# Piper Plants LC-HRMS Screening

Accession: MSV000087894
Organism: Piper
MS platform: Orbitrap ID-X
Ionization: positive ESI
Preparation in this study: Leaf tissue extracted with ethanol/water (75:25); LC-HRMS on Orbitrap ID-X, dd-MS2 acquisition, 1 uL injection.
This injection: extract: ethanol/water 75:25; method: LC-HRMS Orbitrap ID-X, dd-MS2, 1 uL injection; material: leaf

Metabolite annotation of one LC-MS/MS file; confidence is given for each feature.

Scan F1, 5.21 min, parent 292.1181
98.0597; 999 C5H8NO+ / 72.0804; 389 C4H10N+ / 165.0546; 220 C9H9O3+ / 100.0754; 133 C5H10NO+ / 112.0754; 110 C6H10NO+ / 69.0695; 107 C5H9+ / 163.0389; 64 C9H7O3+ / 70.0648; 62 C4H8N+ / 179.0340; 49 C9H7O4+ / 193.0497; 37 / 86.0961; 34 / 109.0280; 33
Call: Composition C15H18NO5+; not identified further. (p = 0.95)

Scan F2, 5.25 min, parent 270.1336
98.0598; 999 C5H8NO+ / 72.0805; 662 C4H10N+ / 178.0863; 606 C10H12NO2+ (loss of C3H8O3) / 125.0231; 581 C6H5O3+ / 109.0280; 190 C6H5O2+ / 196.0966; 158 C10H14NO3+ (loss of C3H6O2) / 153.0546; 154 C8H9O3+ / 206.0812; 140 C11H12NO3+ (loss of C2H8O2) / 150.0910; 111 C9H12NO+ / 70.0651; 75 C4H8N+ / 224.0926; 73 / 97.0286; 51 C5H5O2+ / 136.0389; 51 C7H6NO2+ / 224.1274; 44 C12H18NO3+ (loss of CH2O2) / 228.2783; 42 / 257.8503; 36 / 218.1228; 35 / 151.0047; 34 / 258.0181; 32
Call: Ion C13H20NO5+, likely [M+H]+ of C13H19NO5; structure open. (p = 0.88)

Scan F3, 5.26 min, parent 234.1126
163.0389; 999 C9H7O3+ (loss of C4H9N) / 98.0598; 635 C5H8NO+ / 135.0439; 619 C8H7O2+ (loss of C5H9NO) / 55.0540; 436 C4H7+ / 70.0648; 344 C4H8N+ / 206.1176; 225 / 137.0597; 200 / 72.0804; 165 C4H10N+ / 174.0914; 156 / 165.0546; 110 / 120.0204; 110 C7H4O2+• / 109.0646; 103 / 107.0489; 87 C7H7O+ / 139.0390; 76 / 95.0488; 71 C6H7O+ / 105.0332; 62 C7H5O+ / 79.0539; 60 C6H7+ / 146.0962; 59 / 77.0382; 52 C6H5+ / 92.0256; 42 / 234.1128; 42 C13H16NO3+ (precursor) / 122.0599; 42
Call: Level 3: related to the [M+H]+ ion of Piperlotine A, COc1ccc(C=CC(=O)N2CCCC2)cc1, with +O -CH2 (+1.9793 Da). (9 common, 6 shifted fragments) Ion C13H16NO3+, neutral C13H15NO3. Treat the relationship as a lead only.

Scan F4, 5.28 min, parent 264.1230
98.0598; 999 C5H8NO+ / 55.0541; 445 C4H7+ / 72.0805; 187 C4H10N+ / 70.0649; 178 C4H8N+ / 91.0540; 62 C7H7+ / 165.0547; 37 / 145.0284; 36 / 119.0489; 34
Call: Composition C14H18NO4+; not identified further. (p = 1.00)

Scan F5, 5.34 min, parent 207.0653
91.0540; 999 C7H7+ / 119.0490; 574 C8H7O+ (loss of C3H4O3) / 147.0439; 286 C9H7O2+ (loss of C2H4O2) / 164.0468; 202 C9H8O3+• / 115.9639; 167 / 149.0233; 151 C8H5O3+ (loss of C3H6O) / 177.0187; 123 C9H5O4+ (loss of C2H6) / 192.0415; 68 / 65.0384; 62 C5H5+ / 98.9612; 52 / 89.0384; 49 C7H5+ / 132.0200; 44 / 95.0855; 37 / 107.0490; 36 / 116.9720; 35 / 95.0491; 32
Call: Composition C11H11O4+; not identified further. (p = 1.00)

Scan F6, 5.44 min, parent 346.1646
194.0937; 999 C11H14O3+• / 161.0597; 699 C10H9O2+ / 193.0859; 624 C11H13O3+ / 133.0647; 408 C9H9O+ / 105.0697; 239 C8H9+ / 175.0755; 237 C11H11O2+ / 167.0703; 199 C9H11O3+ / 178.0626; 129 C10H10O3+• / 137.0598; 100 C8H9O2+ / 157.0647; 80 C11H9O+ / 163.0753; 80 C10H11O2+ / 115.0542; 66 C9H7+ / 143.0491; 60 C10H7O+ / 165.0910; 58 C10H13O2+ / 181.0860; 53 C10H13O3+ / 135.0440; 50 C8H7O2+ / 179.0704; 49 C10H11O3+ / 147.0441; 46 C9H7O2+ / 147.0804; 44 C10H11O+ / 223.0755; 40 / 129.0697; 39 / 165.0549; 36
Call: Composition C19H24NO5+; not identified further. (p = 0.98)

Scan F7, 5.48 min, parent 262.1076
193.0494; 999 C10H9O4+ (loss of C4H7N) / 178.0260; 386 C9H6O4+• / 98.0597; 368 C5H8NO+ / 72.0804; 287 C4H10N+ / 55.0540; 216 C4H7+ / 70.0648; 145 C4H8N+ / 150.0310; 78 / 165.0545; 56 C9H9O3+ (loss of C5H7NO) / 147.0439; 46 C9H7O2+ / 119.0489; 37 / 137.0595; 36
Call: Ion formula probably C14H16NO4+. (p = 0.61)

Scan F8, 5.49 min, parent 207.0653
91.0540; 999 C7H7+ / 119.0489; 443 C8H7O+ (loss of C3H4O3) / 115.9639; 252 / 147.0440; 179 C9H7O2+ (loss of C2H4O2) / 98.9610; 72 / 149.0230; 47 C8H5O3+ (loss of C3H6O) / 95.0853; 45 / 132.0205; 41 / 164.0467; 38 / 136.8295; 34 / 105.0691; 33 / 89.0379; 31
Call: Composition C11H11O4+; not identified further. Likely class: Cinnamic acids and derivatives. (p = 1.00)

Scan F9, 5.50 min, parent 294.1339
223.0603; 999 C11H11O5+ (loss of C4H9N) / 208.0367; 849 C10H8O5+• / 72.0806; 600 C4H10N+ / 98.0598; 494 C5H8NO+ / 131.0126; 363 / 191.0338; 354 C10H7O4+ / 163.0389; 353 C9H7O3+ / 70.0649; 179 C4H8N+ / 135.0440; 63 C8H7O2+ / 180.0416; 60 / 177.0545; 38 / 195.0647; 35
Call: Composition C15H20NO5+; not identified further. (p = 1.00)

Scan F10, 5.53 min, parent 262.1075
98.0599; 999 C5H8NO+ / 163.0389; 882 C9H7O3+ (loss of C5H9NO) / 55.0542; 752 C4H7+ / 70.0650; 674 C4H8N+ / 137.0597; 492 C8H9O2+ / 165.0546; 340 C9H9O3+ (loss of C5H7NO) / 72.0806; 331 C4H10N+ / 135.0440; 321 C8H7O2+ / 206.1176; 300 C12H16NO2+ (loss of C2O2) / 234.1127; 287 C13H16NO3+ (loss of CO) / 231.0893; 195 C13H13NO3+• / 109.0646; 179 C7H9O+ / 174.0915; 142 C11H12NO+ (loss of C3H4O3) / 107.0490; 113 C7H7O+ / 247.0841; 93 / 95.0489; 83 C6H7O+ / 133.0283; 81 C8H5O2+ / 146.0963; 73 C10H12N+ / 79.0541; 64 C6H7+ / 191.0338; 60 C10H7O4+ (loss of C4H9N) / 132.0807; 57 C9H10N+ / 105.0333; 57 C7H5O+
Call: Composition C14H16NO4+; not identified further. (p = 1.00)

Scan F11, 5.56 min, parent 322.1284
98.0597; 999 C5H8NO+ / 72.0805; 652 C4H10N+ / 100.0754; 161 C5H10NO+ / 195.0651; 145 C10H11O4+ / 193.0495; 139 C10H9O4+ / 70.0648; 63 C4H8N+ / 180.0418; 53 / 165.0544; 43 C9H9O3+ / 137.0595; 40 C8H9O2+ / 223.0599; 35
Call: Composition C16H20NO6+; not identified further. (p = 0.99)

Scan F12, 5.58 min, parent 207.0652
91.0540; 999 C7H7+ / 119.0490; 497 C8H7O+ (loss of C3H4O3) / 147.0441; 205 C9H7O2+ (loss of C2H4O2) / 107.0854; 123 C8H11+ (loss of C3O4) / 115.9640; 111 / 105.0697; 85 C8H9+ / 95.0854; 81 / 123.0804; 77 C8H11O+ (loss of C3O3) / 109.0647; 61 C7H9O+ (loss of C4H2O3) / 81.0695; 59 / 116.9717; 55 / 95.0490; 54 C6H7O+ / 149.0963; 52 / 79.0541; 49 C6H7+ / 119.0858; 48 C9H11+ (loss of C2O4) / 132.0204; 46 / 65.0385; 44 C5H5+ / 121.1008; 39 / 93.0696; 38 / 149.0232; 36 / 67.0541; 33
Call: Composition C11H11O4+; not identified further. Likely class: Cinnamic acids and derivatives. (p = 1.00)

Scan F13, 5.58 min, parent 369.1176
175.0390; 999 C10H7O3+ / 207.0653; 694 C11H11O4+ / 147.0438; 472 C9H7O2+ / 119.0488; 396 C8H7O+ / 81.0332; 293 C5H5O+ / 91.0539; 151 C7H7+ / 85.0282; 90 C4H5O2+ / 234.1133; 74 / 98.0596; 68 / 69.0333; 64 C4H5O+ / 207.0856; 58 C8H15O6+ / 72.0804; 50 / 99.0442; 40 / 209.0811; 40 / 149.0227; 39 / 343.6775; 36 / 112.0433; 33 / 127.0384; 32 / 167.0906; 31 / 181.9586; 31 / 258.1127; 31
Call: Composition C17H21O9+; not identified further. (p = 1.00)

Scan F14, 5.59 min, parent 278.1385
191.0703; 999 C11H11O3+ (loss of C4H9NO) / 163.0753; 310 C10H11O2+ / 70.0649; 189 C4H8N+ / 145.0283; 126 C9H5O2+ / 148.0524; 88 / 169.9335; 65 / 58.0651; 55 C3H8N+ / 94.1246; 48
Call: Ion C15H20NO4+, likely [M+H]+ of C15H19NO4; structure open. (p = 0.91)

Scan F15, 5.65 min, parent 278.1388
191.0702; 999 C11H11O3+ (loss of C4H9NO) / 163.0753; 324 C10H11O2+ / 70.0650; 200 C4H8N+ / 145.0284; 57 C9H5O2+ / 148.0518; 51 / 177.0549; 43 C10H9O3+ / 176.0469; 37 / 160.0518; 35
Call: Composition C15H20NO4+; not identified further. Likely class: Cinnamic acids and derivatives. (p = 0.99)

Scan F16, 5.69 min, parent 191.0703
148.0517; 999 C9H8O2+• / 163.0752; 951 C10H11O2+ (loss of CO) / 119.0489; 858 C8H7O+ (loss of C3H4O2) / 132.0568; 795 C9H8O+• / 91.0539; 727 C7H7+ / 103.0539; 631 C8H7+ (loss of C3H4O3) / 133.0283; 594 C8H5O2+ (loss of C3H6O) / 79.0539; 553 C6H7+ / 116.9659; 439 / 120.0568; 377 C8H8O+• / 105.0332; 358 C7H5O+ (loss of C4H6O2) / 105.0696; 335 C8H9+ (loss of C3H2O3) / 98.9553; 274 / 55.9342; 272 / 118.0410; 235 C8H6O+• / 95.0487; 226 C6H7O+ (loss of C5H4O2) / 133.0646; 217 C9H9O+ (loss of C2H2O2) / 147.0439; 209 C9H7O2+ (loss of C2H4O) / 139.9822; 203 / 92.0617; 159 C7H8+• / 80.9446; 157 / 102.0459; 136 C8H6+•
Call: Composition C11H11O3+; not identified further. Likely class: Cinnamic acids and derivatives. (p = 1.00)

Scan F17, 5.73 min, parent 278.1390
191.0704; 999 C11H11O3+ (loss of C4H9NO) / 163.0755; 345 C10H11O2+ / 70.0650; 204 C4H8N+ / 148.0520; 73 / 176.0471; 38 / 160.0521; 38
Call: Composition C15H20NO4+; not identified further. (p = 0.99)

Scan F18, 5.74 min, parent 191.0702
148.0517; 999 C9H8O2+• / 163.0753; 871 C10H11O2+ (loss of CO) / 132.0567; 839 C9H8O+• / 119.0489; 817 C8H7O+ (loss of C3H4O2) / 91.0538; 683 C7H7+ / 103.0538; 618 C8H7+ (loss of C3H4O3) / 133.0282; 541 C8H5O2+ (loss of C3H6O) / 79.0539; 446 C6H7+ / 120.0567; 389 C8H8O+• / 105.0695; 363 C8H9+ (loss of C3H2O3) / 105.0332; 333 C7H5O+ (loss of C4H6O2) / 116.9659; 323 / 95.0488; 243 C6H7O+ (loss of C5H4O2) / 147.0438; 216 C9H7O2+ (loss of C2H4O) / 118.0411; 210 C8H6O+• / 133.0645; 203 C9H9O+ (loss of C2H2O2) / 92.0617; 164 C7H8+• / 160.0518; 141 C10H8O2+• / 55.9341; 131 / 102.0461; 128 C8H6+• / 191.0703; 117 C11H11O3+ (precursor) / 90.0460; 100 C7H6+•
Call: Composition C11H11O3+; not identified further. Likely class: Cinnamic acids and derivatives. (p = 1.00)

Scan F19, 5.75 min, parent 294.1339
98.0604; 999 C5H8NO+ / 70.0653; 158 C4H8N+ / 72.0810; 118 C4H10N+ / 223.0618; 98 / 163.0401; 82 / 107.0496; 66 C7H7O+ / 195.0666; 47 / 208.0384; 34 / 183.0668; 34 / 135.0446; 32
Call: Ion C15H20NO5+, likely [M+H]+ of C15H19NO5; structure open. (p = 0.91)

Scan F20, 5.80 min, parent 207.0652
91.0546; 999 C7H7+ benzyl/tropylium / 119.0497; 536 C8H7O+ (loss of C3H4O3) / 115.9645; 259 / 147.0449; 222 / 116.9724; 73 / 98.9616; 72 / 65.0386; 55 C5H5+ / 95.0858; 52 / 57.0699; 51 / 132.0209; 51 / 149.0238; 40 C8H5O3+ (loss of C3H6O) / 123.0811; 39 / 105.0702; 36 / 85.0287; 33 / 89.0385; 30
Call: [M+H-H2O]+ of C11H12O5: Sinapic acid, COc1cc(C=CC(=O)O)cc(OC)c1O. Likely class: Cinnamic acids and derivatives. (p = 0.91).
Chance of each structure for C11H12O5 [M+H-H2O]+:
  91% Sinapic acid, COc1cc(C=CC(=O)O)cc(OC)c1O
  9% other

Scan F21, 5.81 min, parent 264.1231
98.0597; 999 C5H8NO+ / 72.0804; 724 C4H10N+ / 70.0648; 324 C4H8N+ / 55.0540; 302 C4H7+ / 152.1068; 252 C9H14NO+ / 180.1020; 230 C10H14NO2+ (loss of C4H4O2) / 109.0281; 137 C6H5O2+ / 137.0232; 103 C7H5O3+ / 81.0331; 98 C5H5O+ / 165.0181; 75 C8H5O4+ (loss of C6H13N) / 120.0804; 52 C8H10N+ / 162.0912; 38 / 190.0854; 31 / 139.0388; 31 / 151.0390; 31
Call: Composition C14H18NO4+; not identified further. (p = 1.00)

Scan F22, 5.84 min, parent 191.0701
148.0518; 999 C9H8O2+• / 163.0753; 905 C10H11O2+ (loss of CO) / 132.0568; 844 C9H8O+• / 119.0489; 777 C8H7O+ (loss of C3H4O2) / 91.0539; 645 C7H7+ / 103.0539; 565 C8H7+ (loss of C3H4O3) / 133.0283; 477 C8H5O2+ (loss of C3H6O) / 79.0539; 440 C6H7+ / 120.0568; 414 C8H8O+• / 105.0696; 365 C8H9+ (loss of C3H2O3) / 105.0332; 288 C7H5O+ (loss of C4H6O2) / 95.0488; 268 C6H7O+ (loss of C5H4O2) / 118.0411; 211 C8H6O+• / 147.0440; 208 C9H7O2+ (loss of C2H4O) / 133.0647; 180 C9H9O+ (loss of C2H2O2) / 92.0618; 165 C7H8+• / 160.0518; 125 C10H8O2+• / 102.0461; 124 C8H6+• / 191.0704; 101 C11H11O3+ (precursor) / 90.0461; 88 / 131.0489; 64 C9H7O+ (loss of C2H4O2) / 109.0645; 60 C7H9O+ (loss of C4H2O2)
Call: Composition C11H11O3+; not identified further. (p = 1.00)

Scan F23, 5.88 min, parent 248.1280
145.0283; 999 C9H5O2+ / 177.0546; 893 C10H9O3+ (loss of C4H9N) / 117.0333; 292 C8H5O+ / 98.0598; 230 C5H8NO+ / 72.0806; 214 C4H10N+ / 55.0541; 176 C4H7+ / 70.0650; 84 / 149.0596; 64 C9H9O2+ (loss of C5H9NO) / 89.0384; 64 C7H5+ / 163.0389; 39
Call: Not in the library, but it fragments like Feruloylputrescine (COc1cc(C=CC(=O)NCCCCN)ccc1O) offset by -17.0265 = -H3N. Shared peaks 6, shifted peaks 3. That gives C14H18NO3+. Likely change: ammonia lost, in the source or from an ammonium adduct. The link is tentative.

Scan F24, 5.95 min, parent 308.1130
128.0704; 999 C6H10NO2+ / 100.0754; 260 C5H10NO+ / 179.0340; 257 C9H7O4+ / 98.0598; 247 C5H8NO+ / 72.0806; 200 C4H10N+ / 163.0390; 64 C9H7O3+ / 70.0648; 55 C4H8N+ / 190.0269; 41 / 162.0308; 40
Call: Ion C15H18NO6+, likely [M+H]+ of C15H17NO6; structure open. (p = 0.71)

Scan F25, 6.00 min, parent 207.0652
91.0540; 999 C7H7+ / 119.0490; 473 C8H7O+ (loss of C3H4O3) / 161.0596; 306 C10H9O2+ (loss of CH2O2) / 176.0832; 284 / 147.0440; 202 C9H7O2+ (loss of C2H4O2) / 133.0647; 137 C9H9O+ (loss of C2H2O3) / 65.0385; 46 C5H5+ / 132.0205; 45 / 89.0384; 45 C7H5+ / 149.0232; 41 C8H5O3+ (loss of C3H6O) / 115.9640; 39 / 105.0696; 39 / 121.0647; 39 / 149.0596; 32 / 151.0754; 30
Call: Composition C11H11O4+; not identified further. (p = 1.00)
